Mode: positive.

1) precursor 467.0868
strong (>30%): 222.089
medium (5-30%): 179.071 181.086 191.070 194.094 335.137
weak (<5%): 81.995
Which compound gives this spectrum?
Unknown. tR 485 s.

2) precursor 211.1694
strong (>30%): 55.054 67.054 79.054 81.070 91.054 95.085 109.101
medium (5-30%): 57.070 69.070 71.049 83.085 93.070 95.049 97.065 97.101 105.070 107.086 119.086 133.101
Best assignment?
The ion is C13H23O2+. tR 502 s.
Peak assignments: 55.054 C4H7+ (loss of C9H16O2) | 57.070 C4H9+ (loss of C9H14O2) | 67.054 C5H7+ (loss of C8H16O2) | 69.070 C5H9+ (loss of C8H14O2) | 71.049 C4H7O+ (loss of C9H16O) | 79.054 C6H7+ (loss of C7H16O2) | 81.070 C6H9+ (loss of C7H14O2) | 83.085 C6H11+ (loss of C7H12O2) | 91.054 C7H7+ (loss of C6H16O2) | 93.070 C7H9+ (loss of C6H14O2) | 95.049 C6H7O+ (loss of C7H16O) | 95.085 C7H11+ (loss of C6H12O2) | 97.065 C6H9O+ (loss of C7H14O) | 97.101 C7H13+ (loss of C6H10O2) | 105.070 C8H9+ (loss of C5H14O2) | 107.086 C8H11+ (loss of C5H12O2) | 109.101 C8H13+ (loss of C5H10O2) | 133.101 C10H13+ (loss of C3H10O2)

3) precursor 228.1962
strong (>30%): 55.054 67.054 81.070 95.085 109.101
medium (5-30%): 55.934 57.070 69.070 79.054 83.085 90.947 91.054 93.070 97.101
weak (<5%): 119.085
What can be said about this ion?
The ion is C13H26NO2+. tR 506 s.
Peak assignments: 55.054 C4H7+ (loss of C9H19NO2) | 57.070 C4H9+ (loss of C9H17NO2) | 67.054 C5H7+ (loss of C8H19NO2) | 69.070 C5H9+ (loss of C8H17NO2) | 79.054 C6H7+ (loss of C7H19NO2) | 81.070 C6H9+ (loss of C7H17NO2) | 83.085 C6H11+ (loss of C7H15NO2) | 91.054 C7H7+ (loss of C6H19NO2) | 93.070 C7H9+ (loss of C6H17NO2) | 95.085 C7H11+ (loss of C6H15NO2) | 97.101 C7H13+ (loss of C6H13NO2) | 109.101 C8H13+ (loss of C5H13NO2) | 119.085 C9H11+ (loss of C4H15NO2)

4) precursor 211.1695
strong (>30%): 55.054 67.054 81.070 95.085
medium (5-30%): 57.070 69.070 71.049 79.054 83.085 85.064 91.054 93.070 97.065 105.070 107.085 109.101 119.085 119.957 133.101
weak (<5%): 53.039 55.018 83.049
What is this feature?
The ion is C13H23O2+. tR 507 s.
Peak assignments: 53.039 C4H5+ (loss of C9H18O2) | 55.018 C3H3O+ (loss of C10H20O) | 55.054 C4H7+ (loss of C9H16O2) | 57.070 C4H9+ (loss of C9H14O2) | 67.054 C5H7+ (loss of C8H16O2) | 69.070 C5H9+ (loss of C8H14O2) | 71.049 C4H7O+ (loss of C9H16O) | 79.054 C6H7+ (loss of C7H16O2) | 81.070 C6H9+ (loss of C7H14O2) | 83.049 C5H7O+ (loss of C8H16O) | 83.085 C6H11+ (loss of C7H12O2) | 85.064 C5H9O+ (loss of C8H14O) | 91.054 C7H7+ (loss of C6H16O2) | 93.070 C7H9+ (loss of C6H14O2) | 95.085 C7H11+ (loss of C6H12O2) | 97.065 C6H9O+ (loss of C7H14O) | 105.070 C8H9+ (loss of C5H14O2) | 107.085 C8H11+ (loss of C5H12O2) | 109.101 C8H13+ (loss of C5H10O2) | 133.101 C10H13+ (loss of C3H10O2)

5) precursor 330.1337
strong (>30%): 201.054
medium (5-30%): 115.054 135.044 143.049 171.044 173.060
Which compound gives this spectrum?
The ion is C18H20NO5+. Class: Benzodioxoles. tR 508 s.
Peak assignments: 115.054 C9H7+ | 135.044 C8H7O2+ (loss of C10H13NO3) | 143.049 C10H7O+ (loss of C8H13NO4) | 171.044 C11H7O2+ (loss of C7H13NO3) | 173.060 C11H9O2+ (loss of C7H11NO3) | 201.054 C12H9O3+ (loss of C6H11NO2)

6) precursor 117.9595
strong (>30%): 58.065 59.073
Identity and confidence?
Unassigned. tR 511 s.

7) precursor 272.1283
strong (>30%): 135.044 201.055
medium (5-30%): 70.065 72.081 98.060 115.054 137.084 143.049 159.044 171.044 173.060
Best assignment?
[M+H]+, C16H17NO3, O=C(C=CC=Cc1ccc2c(c1)OCO2)N1CCCC1, Piperyline [level 2]. Class: Organoheterocyclic compounds > Benzodioxoles. tR 512 s.
Peak assignments: 98.060 C5H8NO+ from *C(=O)N1CCCC1 | 115.054 C9H7+ (loss of C7H11NO3) | 135.044 C8H7O2+ (loss of C8H11NO) | 143.049 C10H7O+ (loss of C6H11NO2) | 159.044 C10H7O2+ (loss of C6H11NO) | 171.044 C11H7O2+ (loss of C5H11NO) | 173.060 C11H9O2+ from *C=CC=Cc1ccc2c(c1)OCO2 | 201.055 C12H9O3+ from *C(=O)C=CC=Cc1ccc2c(c1)OCO2

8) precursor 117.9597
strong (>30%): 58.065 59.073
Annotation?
Not annotated. tR 520 s.

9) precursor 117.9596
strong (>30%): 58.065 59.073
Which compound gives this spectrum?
Unassigned. tR 527 s.

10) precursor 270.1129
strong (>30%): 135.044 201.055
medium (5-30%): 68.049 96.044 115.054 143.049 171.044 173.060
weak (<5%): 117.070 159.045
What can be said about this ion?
Level 3: related to the [M+H]+ ion of Piperine, O=C(C=CC=Cc1ccc2c(c1)OCO2)N1CCCCC1, with -CH4 (-16.0313 Da). (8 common, 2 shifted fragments) Formula C16H15NO3, [M+H]+. Treat the relationship as a lead only. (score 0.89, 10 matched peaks). tR 531 s.
Peak assignments: 68.049 C4H6N+ | 96.044 C5H6NO+ (loss of C11H10O2) | 115.054 C9H7+ (loss of C7H9NO3) | 117.070 C9H9+ (loss of C7H7NO3) | 135.044 C8H7O2+ (loss of C8H9NO) | 143.049 C10H7O+ (loss of C6H9NO2) | 159.045 C10H7O2+ (loss of C6H9NO) | 171.044 C11H7O2+ (loss of C5H9NO) | 173.060 C11H9O2+ (loss of C5H7NO) | 201.055 C12H9O3+ (loss of C4H7N)

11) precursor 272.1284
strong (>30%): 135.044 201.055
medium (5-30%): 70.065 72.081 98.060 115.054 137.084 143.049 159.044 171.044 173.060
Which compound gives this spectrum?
Piperyline, C16H17NO3, [M+H]+, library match (level 2). SMILES O=C(C=CC=Cc1ccc2c(c1)OCO2)N1CCCC1. Belongs to Organoheterocyclic compounds / Benzodioxoles. tR 538 s.
Peak assignments: 98.060 C5H8NO+ from *C(=O)N1CCCC1 | 115.054 C9H7+ (loss of C7H11NO3) | 135.044 C8H7O2+ (loss of C8H11NO) | 143.049 C10H7O+ (loss of C6H11NO2) | 159.044 C10H7O2+ (loss of C6H11NO) | 171.044 C11H7O2+ (loss of C5H11NO) | 173.060 C11H9O2+ from *C=CC=Cc1ccc2c(c1)OCO2 | 201.055 C12H9O3+ from *C(=O)C=CC=Cc1ccc2c(c1)OCO2

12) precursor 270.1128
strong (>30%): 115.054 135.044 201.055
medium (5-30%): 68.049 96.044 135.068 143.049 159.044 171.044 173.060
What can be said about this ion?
Level 3: related to the [M+H]+ ion of Piperine, O=C(C=CC=Cc1ccc2c(c1)OCO2)N1CCCCC1, with -CH4 (-16.0313 Da). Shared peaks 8, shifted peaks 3. Ion C16H16NO3+, neutral C16H15NO3. tR 542 s.
Peak assignments: 68.049 C4H6N+ | 96.044 C5H6NO+ (loss of C11H10O2) | 115.054 C9H7+ (loss of C7H9NO3) | 135.044 C8H7O2+ (loss of C8H9NO) | 143.049 C10H7O+ (loss of C6H9NO2) | 159.044 C10H7O2+ (loss of C6H9NO) | 171.044 C11H7O2+ (loss of C5H9NO) | 173.060 C11H9O2+ (loss of C5H7NO) | 201.055 C12H9O3+ (loss of C4H7N)

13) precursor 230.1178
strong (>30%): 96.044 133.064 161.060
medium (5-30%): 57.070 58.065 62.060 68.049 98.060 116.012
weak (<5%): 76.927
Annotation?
Likely formula C14H15NO2 ([M+H]+, ion C14H16NO2+). Class: Cinnamic acids and derivatives. tR 544 s.
Peak assignments: 57.070 C4H9+ (loss of C10H7NO2) | 58.065 C3H8N+ (loss of C11H8O2) | 62.060 C2H8NO+ (loss of C12H8O) | 68.049 C4H6N+ (loss of C10H10O2) | 96.044 C5H6NO+ (loss of C9H10O) | 98.060 C5H8NO+ (loss of C9H8O) | 133.064 C9H9O+ (loss of C5H7NO) | 161.060 C10H9O2+ (loss of C4H7N)
Chance of each structure for C14H15NO2 [M+H]+: COc1ccc(C=CC(=O)N2CC=CC2)cc1 (in silico): 0.10 | other: 0.90

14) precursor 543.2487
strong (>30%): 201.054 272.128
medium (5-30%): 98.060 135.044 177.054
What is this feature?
The ion is C32H35N2O6+. Class: Benzodioxoles. tR 570 s.
Peak assignments: 98.060 C5H8NO+ | 135.044 C8H7O2+ | 177.054 C10H9O3+ | 201.054 C12H9O3+ | 272.128 C16H18NO3+

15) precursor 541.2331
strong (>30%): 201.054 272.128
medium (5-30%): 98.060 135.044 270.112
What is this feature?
Likely formula C32H32N2O6 ([M+H]+, ion C32H33N2O6+). Class: Benzodioxoles. tR 582 s.
Peak assignments: 98.060 C5H8NO+ | 135.044 C8H7O2+ | 201.054 C12H9O3+ | 270.112 C16H16NO3+ | 272.128 C16H18NO3+

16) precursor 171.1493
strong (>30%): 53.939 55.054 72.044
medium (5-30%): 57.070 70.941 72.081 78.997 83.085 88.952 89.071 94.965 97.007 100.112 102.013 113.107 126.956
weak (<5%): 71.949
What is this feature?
Likely formula C9H18N2O ([M+H]+, ion C9H19N2O+). tR 582 s.
Peak assignments: 55.054 C4H7+ (loss of C5H12N2O) | 57.070 C4H9+ (loss of C5H10N2O) | 72.044 C3H6NO+ (loss of C6H13N) | 72.081 C4H10N+ (loss of C5H9NO) | 83.085 C6H11+ (loss of C3H8N2O) | 89.071 C3H9N2O+ (loss of C6H10) | 100.112 C6H14N+ (loss of C3H5NO) | 113.107 C6H13N2+ (loss of C3H6O)
Chance of each structure for C9H18N2O [M+H]+: 3-Cyclohexyl-1,1-dimethylurea, CN(C)C(=O)NC1CCCCC1: 0.20 | other: 0.80

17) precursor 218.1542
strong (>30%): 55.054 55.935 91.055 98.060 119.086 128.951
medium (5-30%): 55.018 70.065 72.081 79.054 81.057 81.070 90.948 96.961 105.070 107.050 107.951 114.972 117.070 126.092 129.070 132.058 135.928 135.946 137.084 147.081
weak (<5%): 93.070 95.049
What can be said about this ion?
The ion is C14H20NO+. Another ion of the same compound would help confirm this. tR 591 s.
Peak assignments: 55.018 C3H3O+ (loss of C11H17N) | 55.054 C4H7+ (loss of C10H13NO) | 70.065 C4H8N+ (loss of C10H12O) | 72.081 C4H10N+ (loss of C10H10O) | 79.054 C6H7+ (loss of C8H13NO) | 81.070 C6H9+ (loss of C8H11NO) | 91.055 C7H7+ (loss of C7H13NO) | 93.070 C7H9+ (loss of C7H11NO) | 95.049 C6H7O+ (loss of C8H13N) | 98.060 C5H8NO+ (loss of C9H12) | 105.070 C8H9+ (loss of C6H11NO) | 107.050 C7H7O+ (loss of C7H13N) | 117.070 C9H9+ (loss of C5H11NO) | 119.086 C9H11+ (loss of C5H9NO) | 129.070 C10H9+ (loss of C4H11NO) | 147.081 C10H11O+ (loss of C4H9N)

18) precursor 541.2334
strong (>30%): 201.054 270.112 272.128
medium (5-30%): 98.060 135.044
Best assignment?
The ion is C32H33N2O6+. Class: Benzodioxoles. tR 597 s.
Peak assignments: 98.060 C5H8NO+ | 135.044 C8H7O2+ | 201.054 C12H9O3+ | 270.112 C16H16NO3+ | 272.128 C16H18NO3+

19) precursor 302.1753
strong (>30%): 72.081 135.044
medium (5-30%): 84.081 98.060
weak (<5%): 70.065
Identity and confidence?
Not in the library, but it fragments like piperettine (O=C(CCCCC=Cc1ccc2c(c1)OCO2)N1CCCCC1) offset by -14.0157 = -CH2. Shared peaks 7, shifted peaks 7. Likely C18H23NO3, observed as [M+H]+. Probably one CH2 fewer (demethylated form or lower homolog); the site is not known. tR 599 s.
Peak assignments: 70.065 C4H8N+ | 72.081 C4H10N+ | 84.081 C5H10N+ | 98.060 C5H8NO+ | 135.044 C8H7O2+ (loss of C10H17NO)

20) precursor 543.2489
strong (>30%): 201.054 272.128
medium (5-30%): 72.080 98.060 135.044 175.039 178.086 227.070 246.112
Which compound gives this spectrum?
The ion is C32H35N2O6+. Class: Benzodioxoles. tR 600 s.
Peak assignments: 72.080 C4H10N+ | 98.060 C5H8NO+ | 135.044 C8H7O2+ | 175.039 C10H7O3+ | 178.086 C10H12NO2+ | 201.054 C12H9O3+ | 227.070 C14H11O3+ | 246.112 C14H16NO3+ | 272.128 C16H18NO3+

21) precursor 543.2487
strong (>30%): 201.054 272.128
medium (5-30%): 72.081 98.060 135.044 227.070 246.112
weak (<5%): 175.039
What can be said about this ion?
The ion is C32H35N2O6+. Class: Benzodioxoles. tR 613 s.
Peak assignments: 72.081 C4H10N+ | 98.060 C5H8NO+ | 135.044 C8H7O2+ | 175.039 C10H7O3+ | 201.054 C12H9O3+ | 227.070 C14H11O3+ | 246.112 C14H16NO3+ | 272.128 C16H18NO3+

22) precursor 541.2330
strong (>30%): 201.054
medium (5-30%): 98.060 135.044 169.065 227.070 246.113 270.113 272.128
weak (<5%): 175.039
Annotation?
The ion is C32H33N2O6+. Class: Benzodioxoles. tR 615 s.
Peak assignments: 98.060 C5H8NO+ | 135.044 C8H7O2+ | 169.065 C12H9O+ | 175.039 C10H7O3+ | 201.054 C12H9O3+ | 227.070 C14H11O3+ | 246.113 C14H16NO3+ | 270.113 C16H16NO3+ | 272.128 C16H18NO3+

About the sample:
Source: Piper
Instrument: Orbitrap ID-X
Preparation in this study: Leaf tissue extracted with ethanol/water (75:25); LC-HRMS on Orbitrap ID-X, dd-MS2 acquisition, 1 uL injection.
Extract: ethanol/water 75:25
Material: leaf
Method: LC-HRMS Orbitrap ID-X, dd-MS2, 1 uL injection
Study: Piper Plants LC-HRMS Screening
MassIVE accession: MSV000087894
